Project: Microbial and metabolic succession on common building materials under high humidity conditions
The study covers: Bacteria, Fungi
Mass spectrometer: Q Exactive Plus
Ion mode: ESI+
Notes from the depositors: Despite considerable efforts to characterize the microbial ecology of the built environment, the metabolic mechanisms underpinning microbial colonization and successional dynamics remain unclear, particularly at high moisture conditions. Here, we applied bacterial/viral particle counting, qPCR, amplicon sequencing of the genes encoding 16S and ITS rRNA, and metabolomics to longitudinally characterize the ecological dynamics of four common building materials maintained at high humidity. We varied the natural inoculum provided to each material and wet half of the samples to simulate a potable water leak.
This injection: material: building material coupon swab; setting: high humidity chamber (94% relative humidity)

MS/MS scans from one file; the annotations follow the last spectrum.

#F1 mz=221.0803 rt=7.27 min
123.1164[41]
133.0643[41] <C9H9O+ (loss of C3H4O3)>
147.0799[36]
157.0643[36]
161.0591[999] <C10H9O2+ (loss of C2H4O2)>
162.0631[57]
175.0747[131] <C11H11O2+ (loss of CH2O2)>
203.0696[82] <C12H11O3+ (loss of H2O)>
221.0800[271] <precursor>
#F2 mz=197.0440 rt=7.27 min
69.0341[70] <C4H5O+ (loss of C5H4O4)>
73.0287[27] <C3H5O2+ (loss of C6H4O3)>
81.0702[24] <C6H9+ (loss of C3O5)>
85.0287[57] <C4H5O2+ (loss of C5H4O3)>
95.0855[27]
123.0799[28]
127.0383[24] <C6H7O3+ (loss of C3H2O2)>
133.0645[31]
137.0593[33]
145.0489[22]
149.0594[118]
150.0623[23]
151.0385[162] <C8H7O3+ (loss of CH2O2)>
151.0746[28]
179.0333[504] <C9H7O4+ (loss of H2O)>
179.0679[50]
180.0365[30]
197.0438[999] <precursor>
#F3 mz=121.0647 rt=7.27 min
56.9655[171]
59.0496[98]
70.0130[140]
77.0390[33] <C6H5+ (loss of C2H4O)>
79.0182[404] <C5H3O+ (loss of C3H6)>
79.0545[95] <C6H7+ (loss of C2H2O)>
84.9601[284]
88.0234[125]
91.0546[202] <C7H7+ (loss of CH2O)>
93.0701[296] <C7H9+ (loss of CO)>
94.0655[19]
95.0494[207] <C6H7O+ (loss of C2H2)>
97.0078[18]
103.0542[86] <C8H7+ (loss of H2O)>
104.0084[18]
105.0698[27]
119.0857[16]
121.0646[999] <precursor>
#F4 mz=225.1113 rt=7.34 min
69.0340[285] <C4H5O+ (loss of C8H12O3)>
69.0704[296] <C5H9+ (loss of C7H8O4)>
73.0653[263] <C4H9O+ (loss of C8H8O3)>
85.0288[201] <C4H5O2+ (loss of C8H12O2)>
93.0701[274] <C7H9+ (loss of C5H8O4)>
97.0649[487] <C6H9O+ (loss of C6H8O3)>
111.0441[469] <C6H7O2+ (loss of C6H10O2)>
113.0233[660] <C5H5O3+ (loss of C7H12O)>
133.0646[460] <C9H9O+ (loss of C3H8O3)>
135.0438[999] <C8H7O2+ (loss of C4H10O2)>
147.0795[214] <C10H11O+ (loss of C2H6O3)>
149.0229[507]
149.0593[265] <C9H9O2+ (loss of C3H8O2)>
150.0263[857]
161.0957[341] <C11H13O+ (loss of CH2O2 + H2O)>
189.0902[239] <C12H13O2+ (loss of 2 H2O)>
207.1008[199] <C12H15O3+ (loss of H2O)>
225.1103[324] <precursor>
#F5 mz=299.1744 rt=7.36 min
70.0654[7]
84.0809[8]
86.0966[11]
97.0650[9]
119.0853[7]
125.0228[7]
196.1117[40] <C14H14N+ (loss of C4H9NO2)>
203.0346[8]
208.1118[43] <C15H14N+ (loss of C3H9NO2)>
229.9948[7]
235.0248[8]
239.1537[337] <C16H19N2+ (loss of C2H4O2)>
240.1568[40]
247.1320[10]
299.1743[999] <precursor>

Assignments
F1 (221.0803): Likely formula C12H12O4 ([M+H]+, ion C12H13O4+).
Ranked candidates for C12H12O4 [M+H]+: 7% 2-(6-methoxy-3-oxo-1,2-dihydroinden-1-yl)acetic acid, COc1ccc2c(c1)C(CC(=O)O)CC2=O | 4% 3-acetyl-6-methoxy-3,4-dihydroisochromen-1-one, COc1ccc2c(c1)CC(C(C)=O)OC2=O | 89% none of these
F2 (197.0440): Likely formula C9H8O5 ([M+H]+, ion C9H9O5+).
F3 (121.0647): Ion formula C8H9O+; adduct and structure open.
F4 (225.1113): Likely formula C12H16O4 ([M+H]+, ion C12H17O4+).
F5 (299.1744): Ion formula C18H23N2O2+; adduct and structure open.
